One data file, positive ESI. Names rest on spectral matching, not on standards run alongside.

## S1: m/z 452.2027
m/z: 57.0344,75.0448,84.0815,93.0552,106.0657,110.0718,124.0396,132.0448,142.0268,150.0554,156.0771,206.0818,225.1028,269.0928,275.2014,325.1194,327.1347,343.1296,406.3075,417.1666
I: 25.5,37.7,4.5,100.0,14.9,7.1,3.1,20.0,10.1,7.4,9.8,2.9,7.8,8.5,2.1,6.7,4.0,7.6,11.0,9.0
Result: C21H30N3O8+; most likely C21H26N2O8 as [M+NH4]+. No structure assigned. Class: Benzene and substituted derivatives. RT = 10.9 min.
Annotated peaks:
57.0344 C3H5O+
75.0448 C3H7O2+
84.0815 C5H10N+
93.0552 C3H9O3+
106.0657 C7H8N+
110.0718 C5H8N3+
132.0448 C8H6NO+
142.0268 C6H6O4+•
150.0554 C8H8NO2+
156.0771 C6H10N3O2+
225.1028 C14H13N2O+
325.1194 C18H17N2O4+
343.1296 C18H19N2O5+
417.1666 C21H25N2O7+
Chance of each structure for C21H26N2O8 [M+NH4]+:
O=C(Nc1ccc(Cc2ccc(NC(=O)OCC(O)CO)cc2)cc1)OCC(O)CO (in silico) 21%
O=C(Nc1ccc(Cc2ccc(NC(=O)OC(CO)CO)cc2)cc1)OC(CO)CO 6%
other 73%

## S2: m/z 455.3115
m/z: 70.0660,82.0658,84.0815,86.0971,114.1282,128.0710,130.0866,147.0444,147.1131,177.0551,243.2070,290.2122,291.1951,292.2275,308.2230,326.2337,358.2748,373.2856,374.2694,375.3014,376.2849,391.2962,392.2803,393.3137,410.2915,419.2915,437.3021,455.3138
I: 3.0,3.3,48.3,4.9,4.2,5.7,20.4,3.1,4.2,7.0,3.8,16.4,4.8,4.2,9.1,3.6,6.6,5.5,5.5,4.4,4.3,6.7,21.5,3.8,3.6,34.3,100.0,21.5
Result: The ion is C24H43N2O6+. RT = 10.9 min.
Annotated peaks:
84.0815 C5H10N+
86.0971 C5H12N+
114.1282 C7H16N+
128.0710 C6H10NO2+
130.0866 C6H12NO2+
147.1131 C6H15N2O2+
177.0551 C10H9O3+
290.2122 C18H28NO2+
291.1951 C18H27O3+
292.2275 C18H30NO2+
308.2230 C18H30NO3+
358.2748 C23H36NO2+
373.2856 C23H37N2O2+
374.2694 C23H36NO3+
375.3014 C23H39N2O2+
376.2849 C23H38NO3+
391.2962 C23H39N2O3+
392.2803 C23H38NO4+
419.2915 C24H39N2O4+
437.3021 C24H41N2O5+
455.3138 precursor

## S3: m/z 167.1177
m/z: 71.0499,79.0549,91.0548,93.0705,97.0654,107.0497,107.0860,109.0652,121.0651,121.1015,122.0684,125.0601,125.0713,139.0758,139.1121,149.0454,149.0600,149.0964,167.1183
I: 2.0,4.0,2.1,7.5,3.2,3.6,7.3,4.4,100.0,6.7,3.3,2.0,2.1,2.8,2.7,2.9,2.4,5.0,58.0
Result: The ion is C9H15N2O+. RT = 10.9 min.
Annotated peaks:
93.0705 C7H9+
107.0860 C8H11+
109.0652 C7H9O+
121.0651 C8H9O+
167.1183 precursor

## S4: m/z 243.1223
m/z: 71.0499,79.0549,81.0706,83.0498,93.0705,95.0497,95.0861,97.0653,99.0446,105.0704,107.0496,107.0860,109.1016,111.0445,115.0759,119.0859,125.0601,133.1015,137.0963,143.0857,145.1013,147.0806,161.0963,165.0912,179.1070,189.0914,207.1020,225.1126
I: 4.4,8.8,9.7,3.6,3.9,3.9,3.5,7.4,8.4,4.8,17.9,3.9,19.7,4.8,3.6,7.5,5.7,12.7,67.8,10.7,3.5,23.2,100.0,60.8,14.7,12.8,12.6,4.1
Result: C12H19O5+; most likely C12H18O5 as [M+H]+. No structure assigned. RT = 10.9 min.
Annotated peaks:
71.0499 C4H7O+
79.0549 C6H7+
81.0706 C6H9+
97.0653 C6H9O+
99.0446 C5H7O2+
105.0704 C8H9+
107.0496 C7H7O+
109.1016 C8H13+
111.0445 C6H7O2+
119.0859 C9H11+
125.0601 C7H9O2+
133.1015 C10H13+
137.0963 C9H13O+
143.0857 C11H11+
147.0806 C10H11O+
161.0963 C11H13O+
165.0912 C10H13O2+
179.1070 C11H15O2+
189.0914 C12H13O2+
207.1020 C12H15O3+
225.1126 C12H17O4+

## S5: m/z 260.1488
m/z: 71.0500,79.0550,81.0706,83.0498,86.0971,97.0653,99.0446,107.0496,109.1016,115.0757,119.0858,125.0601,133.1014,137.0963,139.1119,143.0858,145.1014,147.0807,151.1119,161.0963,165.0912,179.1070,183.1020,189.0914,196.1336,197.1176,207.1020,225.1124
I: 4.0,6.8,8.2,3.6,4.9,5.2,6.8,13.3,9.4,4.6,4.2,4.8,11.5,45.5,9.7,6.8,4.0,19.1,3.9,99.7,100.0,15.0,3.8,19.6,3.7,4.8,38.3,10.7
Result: C12H22NO5+; most likely C12H18O5 as [M+NH4]+. No structure assigned. RT = 10.9 min.
Annotated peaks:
71.0500 C4H7O+
79.0550 C6H7+
81.0706 C6H9+
97.0653 C6H9O+
99.0446 C5H7O2+
107.0496 C7H7O+
109.1016 C8H13+
115.0757 C6H11O2+
119.0858 C9H11+
125.0601 C7H9O2+
133.1014 C10H13+
137.0963 C9H13O+
139.1119 C9H15O+
143.0858 C11H11+
145.1014 C11H13+
147.0807 C10H11O+
161.0963 C11H13O+
165.0912 C10H13O2+
179.1070 C11H15O2+
189.0914 C12H13O2+
197.1176 C11H17O3+
207.1020 C12H15O3+
225.1124 C12H17O4+

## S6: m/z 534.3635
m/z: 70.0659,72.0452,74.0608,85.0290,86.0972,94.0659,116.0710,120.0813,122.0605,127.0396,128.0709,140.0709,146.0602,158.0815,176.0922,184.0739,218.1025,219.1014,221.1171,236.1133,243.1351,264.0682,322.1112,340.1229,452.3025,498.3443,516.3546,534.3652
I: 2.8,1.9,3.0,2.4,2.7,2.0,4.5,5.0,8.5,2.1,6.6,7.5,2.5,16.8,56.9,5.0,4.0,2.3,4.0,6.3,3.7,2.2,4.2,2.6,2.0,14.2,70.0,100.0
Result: Tentative composition C27H52NO9+. RT = 10.9 min.
Annotated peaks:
70.0659 C4H8N+
74.0608 C3H8NO+
116.0710 C5H10NO2+
120.0813 C8H10N+
122.0605 C7H8NO+
128.0709 C6H10NO2+
140.0709 C7H10NO2+
158.0815 C7H12NO3+
176.0922 C7H14NO4+
218.1025 C9H16NO5+
221.1171 C13H17O3+
236.1133 C9H18NO6+
498.3443 C27H48NO7+
516.3546 C27H50NO8+
534.3652 precursor

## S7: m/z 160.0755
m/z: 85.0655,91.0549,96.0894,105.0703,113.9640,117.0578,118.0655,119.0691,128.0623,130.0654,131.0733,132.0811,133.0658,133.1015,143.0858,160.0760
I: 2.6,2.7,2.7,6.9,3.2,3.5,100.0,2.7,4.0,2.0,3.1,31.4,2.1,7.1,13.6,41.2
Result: The ion is C10H10NO+. Class: Indoles and derivatives. May be an in-source fragment. RT = 10.9 min.
Annotated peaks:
105.0703 C8H9+
118.0655 C8H8N+
132.0811 C9H10N+
160.0760 precursor

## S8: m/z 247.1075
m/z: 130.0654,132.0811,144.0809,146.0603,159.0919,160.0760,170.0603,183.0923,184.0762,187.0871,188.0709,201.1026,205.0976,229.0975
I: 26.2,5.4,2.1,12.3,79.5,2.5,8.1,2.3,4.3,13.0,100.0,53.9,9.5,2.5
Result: [M+H]+, C13H14N2O3, CC(=O)NC(Cc1c[nH]c2ccccc12)C(=O)O, N-Acetyltryptophan [level 2]. Class: Organic acids and derivatives > Carboxylic acids and derivatives. RT = 10.9 min.
Annotated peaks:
130.0654 C9H8N+ indolylmethyl (quinolinium)
132.0811 C9H10N+ (*Cc1c[nH]c2ccccc12)
144.0809 C10H10N+
146.0603 C9H8NO+
159.0919 C10H11N2+ tryptophan immonium
160.0760 C10H10NO+
170.0603 C11H8NO+
183.0923 C12H11N2+
184.0762 C12H10NO+
187.0871 C11H11N2O+
188.0709 C11H10NO2+ (*C(Cc1c[nH]c2ccccc12)C(=O)O)
201.1026 C12H13N2O+
205.0976 C11H13N2O2+
229.0975 C13H13N2O2+

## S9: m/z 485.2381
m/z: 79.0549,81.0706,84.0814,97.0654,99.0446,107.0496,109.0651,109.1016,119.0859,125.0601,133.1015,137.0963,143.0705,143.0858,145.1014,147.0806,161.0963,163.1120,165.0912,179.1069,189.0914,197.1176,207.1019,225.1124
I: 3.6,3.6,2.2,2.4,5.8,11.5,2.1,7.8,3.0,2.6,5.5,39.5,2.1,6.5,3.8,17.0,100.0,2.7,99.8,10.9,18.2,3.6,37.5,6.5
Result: The ion is C24H37O10+. RT = 10.9 min.
Annotated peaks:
99.0446 C5H7O2+
107.0496 C7H7O+
109.1016 C8H13+
133.1015 C10H13+
137.0963 C9H13O+
143.0858 C11H11+
147.0806 C10H11O+
161.0963 C11H13O+
165.0912 C10H13O2+
179.1069 C11H15O2+
189.0914 C12H13O2+
207.1019 C12H15O3+
225.1124 C12H17O4+

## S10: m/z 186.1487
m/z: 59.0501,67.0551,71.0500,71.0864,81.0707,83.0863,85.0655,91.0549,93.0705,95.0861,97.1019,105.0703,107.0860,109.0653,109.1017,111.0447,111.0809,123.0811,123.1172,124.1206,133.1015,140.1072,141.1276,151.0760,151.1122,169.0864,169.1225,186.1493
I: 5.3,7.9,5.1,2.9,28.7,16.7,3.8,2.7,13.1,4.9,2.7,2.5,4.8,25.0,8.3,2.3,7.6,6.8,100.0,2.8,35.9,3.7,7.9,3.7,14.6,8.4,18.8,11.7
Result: The ion is C10H20NO2+. RT = 10.9 min.
Annotated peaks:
59.0501 C3H7O+
67.0551 C5H7+
71.0500 C4H7O+
81.0707 C6H9+
83.0863 C6H11+
93.0705 C7H9+
95.0861 C7H11+
107.0860 C8H11+
109.0653 C7H9O+
109.1017 C8H13+
111.0809 C7H11O+
123.0811 C8H11O+
123.1172 C9H15+
133.1015 C10H13+
141.1276 C9H17O+
151.1122 C10H15O+
169.1225 C10H17O2+
186.1493 precursor

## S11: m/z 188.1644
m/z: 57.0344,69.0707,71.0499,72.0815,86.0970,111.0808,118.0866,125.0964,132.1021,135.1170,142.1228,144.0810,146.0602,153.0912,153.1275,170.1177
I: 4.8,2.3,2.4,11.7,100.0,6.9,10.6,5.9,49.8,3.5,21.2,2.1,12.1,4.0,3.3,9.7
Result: C10H22NO2+; most likely C10H21NO2 as [M+H]+. No structure assigned. Class: Carboxylic acids and derivatives. RT = 10.9 min.
Annotated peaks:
57.0344 C3H5O+
72.0815 C4H10N+
86.0970 C5H12N+
111.0808 C7H11O+
118.0866 C5H12NO2+
125.0964 C8H13O+
132.1021 C6H14NO2+
142.1228 C8H16NO+

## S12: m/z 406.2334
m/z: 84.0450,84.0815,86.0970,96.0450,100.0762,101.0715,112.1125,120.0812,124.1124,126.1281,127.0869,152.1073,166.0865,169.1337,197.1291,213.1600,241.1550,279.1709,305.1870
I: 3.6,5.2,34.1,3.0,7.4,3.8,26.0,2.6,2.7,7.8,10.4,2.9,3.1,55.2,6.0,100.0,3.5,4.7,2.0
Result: C21H32N3O5+; most likely C21H31N3O5 as [M+H]+. No structure assigned. RT = 10.9 min.
Annotated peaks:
84.0815 C5H10N+
86.0970 C5H12N+
100.0762 C5H10NO+
112.1125 C7H14N+
126.1281 C8H16N+
127.0869 C6H11N2O+
169.1337 C9H17N2O+
197.1291 C10H17N2O2+
213.1600 C11H21N2O2+
279.1709 C15H23N2O3+

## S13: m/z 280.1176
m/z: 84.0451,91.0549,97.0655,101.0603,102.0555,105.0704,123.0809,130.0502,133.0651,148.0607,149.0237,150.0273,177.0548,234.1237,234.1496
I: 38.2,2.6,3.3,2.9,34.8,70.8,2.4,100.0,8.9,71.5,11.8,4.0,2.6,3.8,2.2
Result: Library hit: O=C(O)CCC(NC(=O)CCc1ccccc1)C(=O)O; C14H17NO5; [M+H]+. RT = 10.9 min.
Annotated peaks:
84.0451 C4H6NO+
91.0549 C7H7+ benzyl/tropylium
102.0555 C4H8NO2+
105.0704 C8H9+ (*CCc1ccccc1)
130.0502 C5H8NO3+
133.0651 C9H9O+ (*C(=O)CCc1ccccc1)
148.0607 C5H10NO4+ (*NC(CCC(=O)O)C(=O)O)

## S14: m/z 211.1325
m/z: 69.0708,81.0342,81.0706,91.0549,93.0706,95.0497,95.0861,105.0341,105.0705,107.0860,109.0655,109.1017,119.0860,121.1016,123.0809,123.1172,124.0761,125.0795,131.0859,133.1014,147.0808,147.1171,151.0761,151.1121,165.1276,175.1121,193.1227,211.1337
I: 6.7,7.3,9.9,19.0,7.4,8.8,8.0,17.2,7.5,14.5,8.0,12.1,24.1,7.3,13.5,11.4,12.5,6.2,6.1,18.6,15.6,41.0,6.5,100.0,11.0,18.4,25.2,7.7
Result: C12H19O3+; most likely C12H18O3 as [M+H]+. No structure assigned. RT = 11.0 min.
Annotated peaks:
69.0708 C5H9+
81.0342 C5H5O+
81.0706 C6H9+
91.0549 C7H7+
93.0706 C7H9+
95.0497 C6H7O+
95.0861 C7H11+
105.0341 C7H5O+
105.0705 C8H9+
107.0860 C8H11+
109.0655 C7H9O+
109.1017 C8H13+
119.0860 C9H11+
121.1016 C9H13+
123.0809 C8H11O+
123.1172 C9H15+
131.0859 C10H11+
133.1014 C10H13+
147.0808 C10H11O+
147.1171 C11H15+
151.0761 C9H11O2+
151.1121 C10H15O+
165.1276 C11H17O+
175.1121 C12H15O+
193.1227 C12H17O2+
211.1337 precursor

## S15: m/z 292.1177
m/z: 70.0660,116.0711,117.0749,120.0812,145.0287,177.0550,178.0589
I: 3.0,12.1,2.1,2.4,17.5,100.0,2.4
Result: The ion is C15H18NO5+. RT = 11.0 min.
Annotated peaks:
116.0711 C5H10NO2+
145.0287 C9H5O2+
177.0550 C10H9O3+
Chance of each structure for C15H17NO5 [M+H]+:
COc1cc(C=CC(=O)N2CCCC2C(=O)O)ccc1O 21%
COc1cc(C=CC(=O)O)ccc1OC(=O)C1CCCN1 5%
other 74%

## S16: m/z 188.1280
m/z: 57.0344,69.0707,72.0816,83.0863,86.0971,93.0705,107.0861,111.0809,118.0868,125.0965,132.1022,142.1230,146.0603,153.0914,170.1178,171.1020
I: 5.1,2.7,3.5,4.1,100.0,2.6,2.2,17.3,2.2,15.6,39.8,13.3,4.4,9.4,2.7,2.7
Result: The ion is C9H18NO3+. Class: Carboxylic acids and derivatives. RT = 11.0 min.
Annotated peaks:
57.0344 C3H5O+
83.0863 C6H11+
86.0971 C5H12N+
111.0809 C7H11O+
125.0965 C8H13O+
132.1022 C6H14NO2+
142.1230 C8H16NO+
153.0914 C9H13O2+

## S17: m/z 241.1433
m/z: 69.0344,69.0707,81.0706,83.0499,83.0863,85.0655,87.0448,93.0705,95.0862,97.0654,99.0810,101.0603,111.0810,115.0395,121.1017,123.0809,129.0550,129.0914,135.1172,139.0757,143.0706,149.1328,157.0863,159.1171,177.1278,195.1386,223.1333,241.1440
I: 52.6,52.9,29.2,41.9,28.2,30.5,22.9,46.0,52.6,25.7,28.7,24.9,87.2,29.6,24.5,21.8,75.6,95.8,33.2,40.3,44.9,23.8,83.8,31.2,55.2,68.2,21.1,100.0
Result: C13H21O4+; most likely C13H20O4 as [M+H]+. No structure assigned. RT = 11.0 min.
Annotated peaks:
69.0344 C4H5O+
69.0707 C5H9+
81.0706 C6H9+
83.0499 C5H7O+
83.0863 C6H11+
85.0655 C5H9O+
87.0448 C4H7O2+
93.0705 C7H9+
95.0862 C7H11+
97.0654 C6H9O+
99.0810 C6H11O+
101.0603 C5H9O2+
111.0810 C7H11O+
115.0395 C5H7O3+
121.1017 C9H13+
123.0809 C8H11O+
129.0550 C6H9O3+
129.0914 C7H13O2+
135.1172 C10H15+
139.0757 C8H11O2+
143.0706 C7H11O3+
149.1328 C11H17+
157.0863 C8H13O3+
159.1171 C12H15+
177.1278 C12H17O+
195.1386 C12H19O2+
223.1333 C13H19O3+
241.1440 precursor

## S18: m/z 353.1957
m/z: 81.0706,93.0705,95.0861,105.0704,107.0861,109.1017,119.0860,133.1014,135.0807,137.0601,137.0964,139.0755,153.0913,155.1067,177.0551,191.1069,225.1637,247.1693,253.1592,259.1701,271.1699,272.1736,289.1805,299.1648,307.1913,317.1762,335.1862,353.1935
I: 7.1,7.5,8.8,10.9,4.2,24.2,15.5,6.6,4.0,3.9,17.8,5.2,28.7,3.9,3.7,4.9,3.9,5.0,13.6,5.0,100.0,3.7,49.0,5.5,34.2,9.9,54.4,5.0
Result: The ion is C19H29O6+. RT = 11.0 min.
Annotated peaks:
81.0706 C6H9+
93.0705 C7H9+
95.0861 C7H11+
105.0704 C8H9+
107.0861 C8H11+
109.1017 C8H13+
119.0860 C9H11+
133.1014 C10H13+
137.0964 C9H13O+
139.0755 C8H11O2+
153.0913 C9H13O2+
191.1069 C12H15O2+
247.1693 C16H23O2+
253.1592 C18H21O+
259.1701 C17H23O2+
271.1699 C18H23O2+
289.1805 C18H25O3+
299.1648 C19H23O3+
307.1913 C18H27O4+
317.1762 C19H25O4+
335.1862 C19H27O5+
353.1935 precursor

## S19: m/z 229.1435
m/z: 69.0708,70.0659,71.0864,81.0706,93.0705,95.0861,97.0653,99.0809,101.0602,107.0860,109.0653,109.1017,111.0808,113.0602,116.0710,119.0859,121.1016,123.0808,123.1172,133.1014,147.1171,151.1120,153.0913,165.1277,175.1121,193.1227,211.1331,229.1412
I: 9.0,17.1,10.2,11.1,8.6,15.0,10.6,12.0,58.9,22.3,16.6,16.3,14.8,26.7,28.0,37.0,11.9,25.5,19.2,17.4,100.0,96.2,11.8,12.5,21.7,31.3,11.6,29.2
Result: C12H21O4+ fits the precursor and fragments; [M+H]+ of C12H20O4. Structure not assigned. RT = 11.0 min.
Annotated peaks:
69.0708 C5H9+
71.0864 C5H11+
81.0706 C6H9+
93.0705 C7H9+
95.0861 C7H11+
97.0653 C6H9O+
99.0809 C6H11O+
101.0602 C5H9O2+
107.0860 C8H11+
109.0653 C7H9O+
109.1017 C8H13+
111.0808 C7H11O+
113.0602 C6H9O2+
119.0859 C9H11+
121.1016 C9H13+
123.0808 C8H11O+
123.1172 C9H15+
133.1014 C10H13+
147.1171 C11H15+
151.1120 C10H15O+
153.0913 C9H13O2+
165.1277 C11H17O+
175.1121 C12H15O+
193.1227 C12H17O2+
211.1331 C12H19O3+

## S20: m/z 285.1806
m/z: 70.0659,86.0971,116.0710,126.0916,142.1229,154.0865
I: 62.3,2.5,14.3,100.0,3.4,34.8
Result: C14H25N2O4+; most likely C14H24N2O4 as [M+H]+. No structure assigned. Class: Carboxylic acids and derivatives. RT = 11.0 min.
Annotated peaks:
70.0659 C4H8N+
116.0710 C5H10NO2+
126.0916 C7H12NO+
154.0865 C8H12NO2+
Chance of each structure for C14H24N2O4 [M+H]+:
CCC(=O)NC(C(=O)N1CCCC1C(=O)O)C(C)CC (in silico) 9%
CCC(=O)NC(CC(C)C)C(=O)N1CCCC1C(=O)O (in silico) 4%
other 87%

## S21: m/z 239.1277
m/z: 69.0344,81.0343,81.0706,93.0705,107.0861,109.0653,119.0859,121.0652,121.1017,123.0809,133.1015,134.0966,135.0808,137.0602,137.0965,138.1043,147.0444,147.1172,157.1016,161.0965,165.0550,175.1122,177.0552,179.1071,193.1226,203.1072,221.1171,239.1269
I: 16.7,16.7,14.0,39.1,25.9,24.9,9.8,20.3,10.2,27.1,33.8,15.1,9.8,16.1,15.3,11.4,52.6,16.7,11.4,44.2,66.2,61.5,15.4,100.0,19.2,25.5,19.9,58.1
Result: Unknown. RT = 11.0 min

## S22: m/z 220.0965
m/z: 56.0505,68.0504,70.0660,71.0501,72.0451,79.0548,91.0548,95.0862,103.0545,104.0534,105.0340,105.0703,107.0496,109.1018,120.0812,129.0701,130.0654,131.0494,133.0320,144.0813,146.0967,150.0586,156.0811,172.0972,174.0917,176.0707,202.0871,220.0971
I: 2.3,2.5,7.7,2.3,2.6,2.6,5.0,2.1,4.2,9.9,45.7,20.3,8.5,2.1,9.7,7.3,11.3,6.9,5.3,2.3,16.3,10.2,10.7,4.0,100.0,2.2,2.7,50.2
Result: The ion is C12H14NO3+. Class: Carboxylic acids and derivatives. RT = 11.0 min.
Annotated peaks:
70.0660 C4H8N+
91.0548 C7H7+
103.0545 C8H7+
105.0340 C7H5O+
105.0703 C8H9+
107.0496 C7H7O+
120.0812 C8H10N+
129.0701 C10H9+
130.0654 C9H8N+
131.0494 C9H7O+
146.0967 C10H12N+
156.0811 C11H10N+
174.0917 C11H12NO+
220.0971 precursor

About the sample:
Organism or sample type: Mus musculus
Mass spectrometer: Q-Exactive
Study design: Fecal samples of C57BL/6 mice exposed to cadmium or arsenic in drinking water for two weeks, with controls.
Strain: C57BL/6
Method: nanoLC Q-Exactive positive DDA
Medium: drinking water
Time: 2 weeks exposure
Material: feces
Study: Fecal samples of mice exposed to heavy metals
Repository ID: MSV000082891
